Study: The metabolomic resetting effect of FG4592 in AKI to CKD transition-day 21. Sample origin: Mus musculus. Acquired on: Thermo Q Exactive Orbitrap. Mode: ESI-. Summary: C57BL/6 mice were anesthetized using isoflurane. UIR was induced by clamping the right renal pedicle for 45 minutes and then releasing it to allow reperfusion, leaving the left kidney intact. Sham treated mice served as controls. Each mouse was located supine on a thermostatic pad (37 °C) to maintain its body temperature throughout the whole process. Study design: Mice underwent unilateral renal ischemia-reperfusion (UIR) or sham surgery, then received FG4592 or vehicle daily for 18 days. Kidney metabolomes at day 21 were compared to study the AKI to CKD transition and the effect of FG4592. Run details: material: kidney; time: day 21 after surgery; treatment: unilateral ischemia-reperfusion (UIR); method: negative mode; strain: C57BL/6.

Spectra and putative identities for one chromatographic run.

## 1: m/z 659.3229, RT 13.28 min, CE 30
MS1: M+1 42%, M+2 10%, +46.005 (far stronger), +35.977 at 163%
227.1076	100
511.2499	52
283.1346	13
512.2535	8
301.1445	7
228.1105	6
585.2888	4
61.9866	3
No confident match or formula.

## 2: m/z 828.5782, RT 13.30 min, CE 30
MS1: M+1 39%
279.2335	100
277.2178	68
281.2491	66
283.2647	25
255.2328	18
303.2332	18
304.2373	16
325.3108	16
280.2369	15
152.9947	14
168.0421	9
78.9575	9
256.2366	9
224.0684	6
No confident match or formula.

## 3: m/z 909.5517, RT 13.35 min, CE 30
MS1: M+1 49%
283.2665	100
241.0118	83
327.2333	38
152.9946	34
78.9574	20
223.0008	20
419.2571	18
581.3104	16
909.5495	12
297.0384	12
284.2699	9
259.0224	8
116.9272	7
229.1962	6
C49H83O13P, seen as [M-H]-: PI 40:6. Sum composition; the individual chains are not resolved.
Annotated peaks: 909.5495 = C49H82O13P- (precursor) | 327.2333 = C22H31O2- | 229.1962 = C17H25- | 152.9946 = C3H6O5P- | 78.9574 = O3P-

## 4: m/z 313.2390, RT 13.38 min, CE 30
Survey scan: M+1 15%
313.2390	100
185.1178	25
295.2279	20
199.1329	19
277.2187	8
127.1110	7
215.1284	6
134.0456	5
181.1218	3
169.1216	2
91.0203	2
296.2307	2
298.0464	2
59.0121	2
Ion C18H33O4-, likely [M-H]- of C18H34O4; structure open. (p = 0.99).
Annotated peaks: 313.2390 = C18H33O4- (precursor) | 295.2279 = C18H31O3- loss of H2O | 215.1284 = C11H19O4- loss of C7H14 | 199.1329 = C11H19O3- | 185.1178 = C10H17O3- | 181.1218 = C11H17O2- | 169.1216 = C10H17O2- | 127.1110 = C8H15O- | 59.0121 = C2H3O2-
Chance of each structure for C18H34O4 [M-H]-: 0.15 CCCCCCC1OC1C(O)CCCCCCCCC(=O)O (in silico) | 0.03 8-[3-(1-hydroxyoctyl)oxiran-2-yl]octanoic acid, CCCCCCCC(O)C1OC1CCCCCCCC(=O)O | 0.82 other

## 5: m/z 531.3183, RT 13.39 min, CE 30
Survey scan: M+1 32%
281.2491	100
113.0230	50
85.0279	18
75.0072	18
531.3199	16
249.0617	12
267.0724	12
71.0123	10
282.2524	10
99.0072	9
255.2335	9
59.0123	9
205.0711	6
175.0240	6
Ion C27H47O10-, likely [M-H]- of C27H48O10; structure open. (p = 0.95).
Annotated peaks: 281.2491 = C18H33O2- | 267.0724 = C9H15O9- | 255.2335 = C16H31O2- | 249.0617 = C9H13O8- | 205.0711 = C8H13O6- | 175.0240 = C6H7O6- | 113.0230 = C5H5O3- | 99.0072 = C4H3O3- | 85.0279 = C4H5O2- | 75.0072 = C2H3O3- | 71.0123 = C3H3O2- | 59.0123 = C2H3O2-
Chance of each structure for C27H48O10 [M-H]-: 0.08 CCCCCCCCC=CCCCCCCCC(=O)OCC(O)COC1OC(C(=O)O)C(O)C(O)C1O (in silico) | 0.05 CCCCCCCCC=CCCCCCCCC(=O)OCC(CO)OC1OC(C(=O)O)C(O)C(O)C1O (in silico) | 0.04 CCCCCCCCC=CCCCCCCCC(=O)OC(CO)COC1OC(C(=O)O)C(O)C(O)C1O (in silico) | 0.83 other

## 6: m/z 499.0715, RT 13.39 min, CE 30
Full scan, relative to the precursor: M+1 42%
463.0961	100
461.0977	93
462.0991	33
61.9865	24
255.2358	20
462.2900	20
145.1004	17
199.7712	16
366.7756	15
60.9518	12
Unknown.

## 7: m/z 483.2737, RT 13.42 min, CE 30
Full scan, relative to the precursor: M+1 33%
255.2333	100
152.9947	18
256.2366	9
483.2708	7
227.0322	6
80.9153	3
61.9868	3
LPG 16:0, C22H45O9P, [M-H]-; lysophosphatidylglycerol by its class-specific fragments. The spectrum gives chain length, not branching or attachment site.
Annotated peaks: 483.2708 = C22H44O9P- (precursor) | 255.2333 = C16H31O2- | 152.9947 = C3H6O5P-

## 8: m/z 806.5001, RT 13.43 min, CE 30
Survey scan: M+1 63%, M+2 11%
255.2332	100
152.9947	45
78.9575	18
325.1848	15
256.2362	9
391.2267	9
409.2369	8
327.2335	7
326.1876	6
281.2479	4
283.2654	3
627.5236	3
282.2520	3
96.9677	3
Lipid PS 38:6 (C44H74NO10P, [M-H]-); chains and positions are not fixed. (p = 0.94).
Annotated peaks: 327.2335 = C22H31O2- | 255.2332 = C16H31O2- | 152.9947 = C3H6O5P- | 78.9575 = O3P-

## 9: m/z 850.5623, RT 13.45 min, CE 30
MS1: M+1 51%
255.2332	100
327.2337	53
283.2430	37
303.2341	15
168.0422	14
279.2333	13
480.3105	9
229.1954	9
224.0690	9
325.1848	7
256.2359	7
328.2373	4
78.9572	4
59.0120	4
Lipid PC 38:6 (C46H80NO8P, [M+HCOO]-); chains and positions are not fixed. (p = 0.91).
Annotated peaks: 327.2337 = C22H31O2- | 283.2430 = C21H31- | 279.2333 = C18H31O2- | 255.2332 = C16H31O2- | 229.1954 = C17H25- | 78.9572 = O3P-

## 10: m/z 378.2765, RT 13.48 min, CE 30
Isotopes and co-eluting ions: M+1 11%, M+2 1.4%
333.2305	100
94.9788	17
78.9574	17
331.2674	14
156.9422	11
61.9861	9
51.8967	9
No confident match or formula.

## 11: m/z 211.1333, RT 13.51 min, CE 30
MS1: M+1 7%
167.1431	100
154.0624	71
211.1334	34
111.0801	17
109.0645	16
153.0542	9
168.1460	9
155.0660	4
Ion C12H19O3-, likely [M-H]- of C12H20O3; structure open. (p = 0.98).
Annotated peaks: 211.1334 = C12H19O3- (precursor) | 167.1431 = C11H19O- loss of CO2 | 153.0542 = C8H9O3- loss of C4H10 | 111.0801 = C7H11O- | 109.0645 = C7H9O-
Chance of each structure for C12H20O3 [M-H]-: 0.06 2-tert-butyl-5,5-dimethyl-4-oxohex-2-enoic acid, CC(C)(C)C(=O)C=C(C(=O)O)C(C)(C)C | 0.06 3,3-bis(2-methylpropyl)oxolane-2,5-dione, CC(C)CC1(CC(C)C)CC(=O)OC1=O | 0.06 3,5-ditert-butyl-5-hydroxyfuran-2-one, CC(C)(C)C1=CC(O)(C(C)(C)C)OC1=O | 0.03 3,4-ditert-butyloxolane-2,5-dione, CC(C)(C)C1C(=O)OC(=O)C1C(C)(C)C | 0.79 other

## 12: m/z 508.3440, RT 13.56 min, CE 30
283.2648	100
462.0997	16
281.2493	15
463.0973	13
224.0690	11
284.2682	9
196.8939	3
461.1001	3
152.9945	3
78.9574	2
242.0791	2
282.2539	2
Ion C25H51NO7P-, likely [M-H]- of C25H52NO7P; structure open. (p = 0.94).
Annotated peaks: 283.2648 = C18H35O2- | 281.2493 = C18H33O2-
Chance of each structure for C25H52NO7P [M-H]-: 0.47 CCCCCCCCCCCCCCCCCC(=O)OCC(O)COP(=O)(O)OCCN(C)C | 0.53 other

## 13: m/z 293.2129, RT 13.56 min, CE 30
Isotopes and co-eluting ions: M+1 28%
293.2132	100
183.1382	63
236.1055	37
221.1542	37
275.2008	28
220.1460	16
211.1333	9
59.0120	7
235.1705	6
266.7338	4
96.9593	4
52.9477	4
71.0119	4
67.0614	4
Ion C18H29O3-, likely [M-H]- of C18H30O3; structure open. (p = 0.98).
Annotated peaks: 275.2008 = C18H27O2- loss of H2O | 235.1705 = C15H23O2- loss of C3H6O | 221.1542 = C14H21O2- loss of C4H8O | 211.1333 = C12H19O3- loss of C6H10 | 183.1382 = C11H19O2- | 71.0119 = C3H3O2- | 59.0120 = C2H3O2-

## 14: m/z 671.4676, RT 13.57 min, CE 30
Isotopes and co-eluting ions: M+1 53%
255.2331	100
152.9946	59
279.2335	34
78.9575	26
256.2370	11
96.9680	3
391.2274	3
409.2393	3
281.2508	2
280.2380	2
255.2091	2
Ion C37H68O8P-, likely [M-H]- of C37H69O8P; structure open. Likely class: Glycerophospholipids. (p = 0.94).
Annotated peaks: 279.2335 = C18H31O2- | 255.2331 = C16H31O2- | 152.9946 = C3H6O5P- | 78.9575 = O3P-

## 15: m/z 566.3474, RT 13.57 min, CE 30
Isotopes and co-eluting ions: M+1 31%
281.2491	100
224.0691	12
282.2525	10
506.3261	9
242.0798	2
Fragments are those of a lysophosphatidylcholine. Mass fits LPC 18:1, C26H52NO7P, as [M+HCOO]-.
Annotated peaks: 281.2491 = C18H33O2-

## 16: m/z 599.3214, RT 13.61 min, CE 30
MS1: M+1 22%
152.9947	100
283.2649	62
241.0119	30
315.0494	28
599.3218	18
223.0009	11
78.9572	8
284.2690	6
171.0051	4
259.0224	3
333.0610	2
Level 3: LPI 18:0 | C27H53O12P | [M-H]-. Branching and the place of the chain on the backbone are not determined.
Annotated peaks: 599.3218 = C27H52O12P- (precursor) | 283.2649 = C18H35O2- | 171.0051 = C3H8O6P- | 152.9947 = C3H6O5P- | 78.9572 = O3P-

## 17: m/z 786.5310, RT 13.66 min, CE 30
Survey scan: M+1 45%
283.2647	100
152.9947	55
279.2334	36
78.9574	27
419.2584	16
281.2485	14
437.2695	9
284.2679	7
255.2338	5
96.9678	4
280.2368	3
Ion C42H77NO10P-, likely [M-H]- of C42H78NO10P; structure open. (p = 0.97).
Annotated peaks: 283.2647 = C18H35O2- | 281.2485 = C18H33O2- | 279.2334 = C18H31O2- | 152.9947 = C3H6O5P- | 96.9678 = H2O4P- | 78.9574 = O3P-

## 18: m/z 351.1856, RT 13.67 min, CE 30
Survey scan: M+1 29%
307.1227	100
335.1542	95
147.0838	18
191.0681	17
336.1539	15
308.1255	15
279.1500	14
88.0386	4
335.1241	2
No confident match or formula.

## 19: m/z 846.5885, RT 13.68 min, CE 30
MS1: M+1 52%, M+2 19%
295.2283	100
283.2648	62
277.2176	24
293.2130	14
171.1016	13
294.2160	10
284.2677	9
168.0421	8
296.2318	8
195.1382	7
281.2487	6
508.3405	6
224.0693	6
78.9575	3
Ion C45H85NO11P-, likely [M+HCOO]- of C44H84NO9P; structure open. (p = 0.90).
Annotated peaks: 294.2160 = C14H33NO3P- | 283.2648 = C18H35O2- | 281.2487 = C18H33O2- | 277.2176 = C18H29O2- | 195.1382 = C12H19O2- | 171.1016 = C9H15O3-

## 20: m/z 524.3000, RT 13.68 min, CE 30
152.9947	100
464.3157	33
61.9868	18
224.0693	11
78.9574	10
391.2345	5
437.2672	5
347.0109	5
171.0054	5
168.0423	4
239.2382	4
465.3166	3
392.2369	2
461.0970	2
The ion is C24H47NO9P-. (p = 1.00).
Annotated peaks: 152.9947 = C3H6O5P- | 78.9574 = O3P-

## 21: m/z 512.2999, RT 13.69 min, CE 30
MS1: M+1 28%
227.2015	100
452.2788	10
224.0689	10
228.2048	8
Lipid: LPC 14:0 (C22H46NO7P, [M+HCOO]-). The spectrum gives chain length, not branching or attachment site.
Annotated peaks: 227.2015 = C14H27O2-

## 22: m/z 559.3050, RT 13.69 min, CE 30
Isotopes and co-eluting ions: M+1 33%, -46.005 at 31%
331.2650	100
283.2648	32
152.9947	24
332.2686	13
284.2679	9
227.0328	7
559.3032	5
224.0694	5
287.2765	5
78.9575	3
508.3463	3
[M-H]- of LPG 22:4, C28H49O9P (rule-based lipid annotation). Double-bond position and branching are not determined.
Annotated peaks: 559.3032 = C28H48O9P- (precursor) | 331.2650 = C22H35O2- | 283.2648 = C18H35O2- | 152.9947 = C3H6O5P-

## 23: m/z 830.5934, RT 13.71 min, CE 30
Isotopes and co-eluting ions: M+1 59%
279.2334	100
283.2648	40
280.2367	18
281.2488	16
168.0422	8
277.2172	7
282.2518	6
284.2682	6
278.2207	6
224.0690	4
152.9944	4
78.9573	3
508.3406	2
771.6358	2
The ion is C45H85NO10P-. (p = 0.98).
Annotated peaks: 283.2648 = C18H35O2- | 281.2488 = C18H33O2- | 279.2334 = C18H31O2- | 277.2172 = C18H29O2-

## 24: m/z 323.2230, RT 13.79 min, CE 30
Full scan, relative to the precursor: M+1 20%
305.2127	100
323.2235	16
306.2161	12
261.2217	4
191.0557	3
Ion C19H31O4-, likely [M-H]- of C19H32O4; structure open. (p = 0.93).
Annotated peaks: 323.2235 = C19H31O4- (precursor) | 305.2127 = C19H29O3- loss of H2O | 261.2217 = C18H29O- loss of CH2O3
Chance of each structure for C19H32O4 [M-H]-: 0.16 CCCCCC=CCC1C(O)CC(=O)C1CCCCCC(=O)O | 0.13 CCCCCC=CCC1C2CC(OO2)C1CCCCCC(=O)O | 0.09 5-butyl-2-(7-carboxyheptyl)cyclohex-3-ene-1-carboxylic acid, CCCCC1C=CC(CCCCCCCC(=O)O)C(C(=O)O)C1 | 0.04 O=C(O)CCCCCCCC1=C(CCCCCCCC(=O)O)C1 (in silico) | 0.58 other

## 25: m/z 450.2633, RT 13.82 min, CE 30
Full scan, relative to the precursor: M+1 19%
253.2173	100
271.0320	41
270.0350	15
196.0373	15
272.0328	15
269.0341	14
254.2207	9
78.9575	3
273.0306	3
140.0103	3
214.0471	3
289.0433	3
Lipid: LPE 16:1 (C21H42NO7P, [M-H]-).
Annotated peaks: 253.2173 = C16H29O2-

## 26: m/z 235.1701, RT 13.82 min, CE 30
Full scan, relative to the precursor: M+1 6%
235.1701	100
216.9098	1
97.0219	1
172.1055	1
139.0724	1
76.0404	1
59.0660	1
No confident match or formula.

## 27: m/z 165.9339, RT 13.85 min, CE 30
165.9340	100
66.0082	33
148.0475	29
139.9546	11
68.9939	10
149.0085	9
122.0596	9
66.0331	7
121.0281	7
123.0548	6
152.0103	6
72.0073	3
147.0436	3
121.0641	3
Unknown.

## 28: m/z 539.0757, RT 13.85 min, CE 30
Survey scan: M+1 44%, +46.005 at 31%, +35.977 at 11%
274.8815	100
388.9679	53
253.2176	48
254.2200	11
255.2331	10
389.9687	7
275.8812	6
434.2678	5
No annotation.

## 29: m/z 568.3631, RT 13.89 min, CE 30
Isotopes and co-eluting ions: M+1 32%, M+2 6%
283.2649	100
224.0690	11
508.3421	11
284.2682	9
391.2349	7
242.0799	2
Level 3: LPC 18:0 | C26H54NO7P | [M+HCOO]-.
Annotated peaks: 283.2649 = C18H35O2-

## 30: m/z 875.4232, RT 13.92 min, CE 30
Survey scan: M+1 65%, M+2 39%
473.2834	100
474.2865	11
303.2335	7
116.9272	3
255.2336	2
No annotation.

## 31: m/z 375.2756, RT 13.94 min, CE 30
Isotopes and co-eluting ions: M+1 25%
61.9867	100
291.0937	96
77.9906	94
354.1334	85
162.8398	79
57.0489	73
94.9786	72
Unknown.

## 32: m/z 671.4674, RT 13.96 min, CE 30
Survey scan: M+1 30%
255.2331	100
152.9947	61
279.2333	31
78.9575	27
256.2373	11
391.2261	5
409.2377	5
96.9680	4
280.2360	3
Ion C37H68O8P-, likely [M-H]- of C37H69O8P; structure open. (p = 0.95).
Annotated peaks: 279.2333 = C18H31O2- | 255.2331 = C16H31O2- | 152.9947 = C3H6O5P- | 78.9575 = O3P-

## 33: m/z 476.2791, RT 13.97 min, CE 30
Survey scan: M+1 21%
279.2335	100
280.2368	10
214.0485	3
Level 3: LPE 18:2 | C23H44NO7P | [M-H]-. The chain is known only by its carbons and double bonds.
Annotated peaks: 279.2335 = C18H31O2-
